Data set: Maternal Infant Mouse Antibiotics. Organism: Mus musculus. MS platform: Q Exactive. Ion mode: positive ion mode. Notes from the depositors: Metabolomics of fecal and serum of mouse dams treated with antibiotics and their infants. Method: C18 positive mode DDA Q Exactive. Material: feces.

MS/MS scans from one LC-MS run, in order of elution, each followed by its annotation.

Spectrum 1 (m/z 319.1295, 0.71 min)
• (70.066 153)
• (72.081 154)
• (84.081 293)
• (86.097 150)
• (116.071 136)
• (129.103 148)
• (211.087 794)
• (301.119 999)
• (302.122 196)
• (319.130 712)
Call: C16H19N2O5+; most likely C16H18N2O5 as [M+H]+. No structure assigned. Confidence 0.77.
Fragment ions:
  m/z 70.066 C4H8N+
  m/z 72.081 C4H10N+
  m/z 84.081 C5H10N+
  m/z 86.097 C5H12N+
  m/z 116.071 C5H10NO2+
  m/z 129.103 C6H13N2O+
  m/z 211.087 C13H11N2O+
  m/z 301.119 C16H17N2O4+ (H2O lost)
  m/z 319.130 C16H19N2O5+ (precursor)
Ranked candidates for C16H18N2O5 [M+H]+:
  0.11 1-(9H-pyrido[3,4-b]indol-1-yl)pentane-1,2,3,4,5-pentol, OCC(O)C(O)C(O)C(O)c1nccc2c1[nH]c1ccccc12 (in silico)
  0.06 OCc1cc2c([nH]c3ccccc32)c(C(O)C(O)C(O)CO)n1
  0.04 1-(1H-perimidin-2-yl)pentane-1,2,3,4,5-pentol, OCC(O)C(O)C(O)C(O)C1=Nc2cccc3cccc(c23)N1
  0.79 something else

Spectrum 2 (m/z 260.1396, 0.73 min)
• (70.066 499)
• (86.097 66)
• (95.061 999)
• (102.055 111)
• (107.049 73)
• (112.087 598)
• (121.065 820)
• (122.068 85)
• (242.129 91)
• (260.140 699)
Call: C14H18N3O2+; most likely C14H17N3O2 as [M+H]+. No structure assigned. Confidence 1.00.
Fragment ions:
  m/z 70.066 C4H8N+
  m/z 86.097 C5H12N+
  m/z 95.061 C5H7N2+
  m/z 102.055 C4H8NO2+
  m/z 107.049 C7H7O+
  m/z 112.087 C5H10N3+
  m/z 121.065 C8H9O+
  m/z 242.129 C14H16N3O+ (H2O lost)
  m/z 260.140 C14H18N3O2+ (precursor)
Ranked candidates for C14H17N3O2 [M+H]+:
  0.19 O=C(CCc1ccccc1O)NCCc1cnc[nH]1
  0.81 something else

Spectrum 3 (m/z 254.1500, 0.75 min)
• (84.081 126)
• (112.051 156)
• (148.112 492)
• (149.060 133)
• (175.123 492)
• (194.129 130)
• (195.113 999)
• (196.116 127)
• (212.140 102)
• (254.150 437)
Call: Ion formula probably C12H20N3O3+. Confidence 0.72.
Fragment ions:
  m/z 84.081 C5H10N+
  m/z 112.051 C4H6N3O+
  m/z 148.112 C10H14N+
  m/z 149.060 C9H9O2+
  m/z 175.123 C11H15N2+ (CH5NO3 lost)
  m/z 194.129 C10H16N3O+ (C2H4O2 lost)
  m/z 195.113 C10H15N2O2+ (C2H5NO lost)
  m/z 212.140 C10H18N3O2+ (C2H2O lost)
  m/z 254.150 C12H20N3O3+ (precursor)

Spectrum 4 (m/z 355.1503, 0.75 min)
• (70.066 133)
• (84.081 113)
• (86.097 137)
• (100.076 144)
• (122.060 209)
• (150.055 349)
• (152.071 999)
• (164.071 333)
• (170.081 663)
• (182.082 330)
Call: C16H23N2O7+; most likely C16H22N2O7 as [M+H]+. No structure assigned. Confidence 0.80.
Fragment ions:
  m/z 70.066 C4H8N+
  m/z 84.081 C5H10N+
  m/z 86.097 C5H12N+
  m/z 100.076 C5H10NO+
  m/z 122.060 C7H8NO+
  m/z 150.055 C8H8NO2+
  m/z 152.071 C8H10NO2+
  m/z 164.071 C9H10NO2+
  m/z 170.081 C8H12NO3+
  m/z 182.082 C9H12NO3+

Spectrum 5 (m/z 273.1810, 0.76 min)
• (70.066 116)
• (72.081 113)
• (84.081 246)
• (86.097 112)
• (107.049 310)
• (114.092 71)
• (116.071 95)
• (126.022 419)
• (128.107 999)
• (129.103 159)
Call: C13H25N2O4+; most likely C13H24N2O4 as [M+H]+. No structure assigned. Likely class: Carboxylic acids and derivatives. Confidence 0.97.
Fragment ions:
  m/z 70.066 C4H8N+
  m/z 72.081 C4H10N+
  m/z 84.081 C5H10N+
  m/z 86.097 C5H12N+
  m/z 107.049 C7H7O+
  m/z 114.092 C6H12NO+
  m/z 116.071 C5H10NO2+
  m/z 128.107 C7H14NO+
  m/z 129.103 C6H13N2O+

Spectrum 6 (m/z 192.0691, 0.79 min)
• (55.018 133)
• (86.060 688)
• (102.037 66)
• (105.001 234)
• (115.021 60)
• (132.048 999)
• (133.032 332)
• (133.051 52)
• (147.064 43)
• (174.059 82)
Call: Ion formula C7H14NO3S+; adduct and structure open. Likely class: Carboxylic acids and derivatives. Confidence 0.99.
Fragment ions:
  m/z 55.018 C3H3O+
  m/z 86.060 C4H8NO+
  m/z 102.037 C4H8NS+ (C3H6O3 lost)
  m/z 105.001 C3H5O2S+ (C4H9NO lost)
  m/z 115.021 C5H7OS+ (C2H7NO2 lost)
  m/z 132.048 C5H10NOS+ (C2H4O2 lost)
  m/z 133.032 C5H9O2S+ (C2H5NO lost)
  m/z 174.059 C7H12NO2S+ (H2O lost)

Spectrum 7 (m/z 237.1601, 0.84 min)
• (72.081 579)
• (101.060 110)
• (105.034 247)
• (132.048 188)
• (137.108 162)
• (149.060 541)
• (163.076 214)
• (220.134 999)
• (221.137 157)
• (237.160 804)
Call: C13H21N2O2+; most likely C13H20N2O2 as [M+H]+. No structure assigned. Confidence 0.93.
Fragment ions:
  m/z 72.081 C4H10N+
  m/z 101.060 C5H9O2+
  m/z 105.034 C7H5O+
  m/z 137.108 C8H13N2+
  m/z 149.060 C9H9O2+ (C4H12N2 lost)
  m/z 163.076 C10H11O2+ (C3H10N2 lost)
  m/z 220.134 C13H18NO2+ (NH3 lost)
  m/z 237.160 C13H21N2O2+ (precursor)
Ranked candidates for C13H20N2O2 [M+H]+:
  0.52 N-(4-aminobutyl)-3-(4-hydroxyphenyl)propanimidic acid, NCCCCNC(=O)CCc1ccc(O)cc1
  0.09 N-(4-aminobutyl)-3-(2-hydroxyphenyl)propanamide, NCCCCNC(=O)CCc1ccccc1O
  0.39 something else

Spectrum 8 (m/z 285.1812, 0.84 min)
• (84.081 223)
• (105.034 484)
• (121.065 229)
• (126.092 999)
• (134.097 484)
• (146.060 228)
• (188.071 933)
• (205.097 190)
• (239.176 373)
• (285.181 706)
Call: Ion formula C14H25N2O4+; adduct and structure open. Confidence 0.92.
Fragment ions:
  m/z 84.081 C5H10N+
  m/z 105.034 C7H5O+
  m/z 121.065 C8H9O+
  m/z 126.092 C7H12NO+
  m/z 134.097 C9H12N+
  m/z 146.060 C9H8NO+
  m/z 205.097 C11H13N2O2+ (C3H12O2 lost)
  m/z 239.176 C13H23N2O2+ (CH2O2 lost)
  m/z 285.181 C14H25N2O4+ (precursor)
